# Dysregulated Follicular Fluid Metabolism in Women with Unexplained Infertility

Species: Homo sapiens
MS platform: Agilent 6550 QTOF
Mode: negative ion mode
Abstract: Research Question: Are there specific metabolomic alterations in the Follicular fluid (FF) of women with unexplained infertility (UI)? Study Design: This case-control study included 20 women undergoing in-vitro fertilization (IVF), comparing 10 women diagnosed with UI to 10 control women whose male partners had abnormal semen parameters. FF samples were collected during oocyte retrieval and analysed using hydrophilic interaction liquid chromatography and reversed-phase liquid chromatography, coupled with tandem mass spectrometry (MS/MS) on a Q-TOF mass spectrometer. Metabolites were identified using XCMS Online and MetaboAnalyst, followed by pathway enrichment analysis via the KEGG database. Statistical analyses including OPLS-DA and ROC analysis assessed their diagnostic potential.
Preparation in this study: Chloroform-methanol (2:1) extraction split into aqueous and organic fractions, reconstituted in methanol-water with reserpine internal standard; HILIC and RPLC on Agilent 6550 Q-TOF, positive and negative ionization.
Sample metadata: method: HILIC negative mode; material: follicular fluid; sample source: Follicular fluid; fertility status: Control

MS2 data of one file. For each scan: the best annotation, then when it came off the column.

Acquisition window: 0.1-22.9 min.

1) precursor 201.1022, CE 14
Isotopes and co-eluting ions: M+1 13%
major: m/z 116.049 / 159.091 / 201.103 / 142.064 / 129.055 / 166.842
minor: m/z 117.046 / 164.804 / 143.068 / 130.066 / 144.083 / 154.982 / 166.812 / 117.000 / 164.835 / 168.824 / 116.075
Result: The ion is C12H13N2O-. Possibly formed in the source. (p = 0.98). Eluted at 989 s.
Annotated peaks: 116.049 = C8H6N- (loss of C4H7NO); 130.066 = C9H8N- (loss of C3H5NO); 159.091 = C10H11N2- (loss of C2H2O); 201.103 = C12H13N2O- (precursor)

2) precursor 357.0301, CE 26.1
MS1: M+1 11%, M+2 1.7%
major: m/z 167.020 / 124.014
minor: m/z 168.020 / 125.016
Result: The ion is C10H6N8NaO6-. Another ion of the same compound would help confirm this. (p = 0.93). Eluted at 96 s.
Annotated peaks: 124.014 = C4H2N3O2-; 167.020 = C5H3N4O3-

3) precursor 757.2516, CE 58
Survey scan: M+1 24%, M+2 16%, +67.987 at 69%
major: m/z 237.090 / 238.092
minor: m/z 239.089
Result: Precursor ion composition C26H49N2O21S-; no structure assigned. Eluted at 67 s.
Annotated peaks: 239.089 = C16H15S-

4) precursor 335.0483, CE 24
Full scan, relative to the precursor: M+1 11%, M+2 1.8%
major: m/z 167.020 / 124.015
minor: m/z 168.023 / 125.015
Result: The ion is C10H7N8O6-. (p = 0.97). Eluted at 97 s.
Annotated peaks: 167.020 = C5H3N4O3-

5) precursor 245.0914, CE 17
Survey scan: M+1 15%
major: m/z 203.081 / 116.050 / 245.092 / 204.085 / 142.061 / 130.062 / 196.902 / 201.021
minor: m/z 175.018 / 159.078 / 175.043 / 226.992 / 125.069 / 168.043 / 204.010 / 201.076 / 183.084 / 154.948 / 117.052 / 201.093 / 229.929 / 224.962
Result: The ion is C13H13N2O3-. Likely class: Carboxylic acids and derivatives. (p = 0.98). Eluted at 949 s.
Annotated peaks: 116.050 = C8H6N-; 203.081 = C11H11N2O2- (loss of C2H2O); 245.092 = C13H13N2O3- (precursor)

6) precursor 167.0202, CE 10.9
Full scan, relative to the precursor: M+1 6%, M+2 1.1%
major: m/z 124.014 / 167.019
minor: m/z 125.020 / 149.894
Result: Likely formula C5H4N4O3 ([M-H]-, ion C5H3N4O3-). (p = 0.98). Eluted at 82 s.
Annotated peaks: 124.014 = C4H2N3O2- (loss of HNCO); 167.019 = C5H3N4O3- (precursor)
Structure candidates for C5H4N4O3 [M-H]-, most likely first: Uric acid, O=c1[nH]c(=O)c2[nH]c(O)nc2[nH]1, p=0.32; not listed, p=0.68

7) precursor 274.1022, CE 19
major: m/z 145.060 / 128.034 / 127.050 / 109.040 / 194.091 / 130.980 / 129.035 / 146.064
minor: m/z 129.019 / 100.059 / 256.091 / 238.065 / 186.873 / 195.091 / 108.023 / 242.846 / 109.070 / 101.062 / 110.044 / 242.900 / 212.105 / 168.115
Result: The ion is C10H16N3O6-. Likely class: Carboxylic acids and derivatives. (p = 0.99). Eluted at 250 s.
Annotated peaks: 109.040 = C5H5N2O-; 127.050 = C5H7N2O2-; 128.034 = C5H6NO3-; 129.019 = C5H5O4-; 145.060 = C5H9N2O3-; 256.091 = C10H14N3O5- (loss of H2O)

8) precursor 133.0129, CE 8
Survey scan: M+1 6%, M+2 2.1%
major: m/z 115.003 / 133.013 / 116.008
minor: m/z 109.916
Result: Likely formula C4H6O5 ([M-H]-, ion C4H5O5-). (p = 0.90). Eluted at 712 s.
Annotated peaks: 115.003 = C4H3O4- (loss of H2O); 133.013 = C4H5O5- (precursor)
Structure candidates for C4H6O5 [M-H]-, most likely first: Malic acid, O=C(O)CC(O)C(=O)O, p=0.32; 2,4,4-trihydroxybut-3-enoic acid, O=C(O)C(O)C=C(O)O, p=0.08; not listed, p=0.60
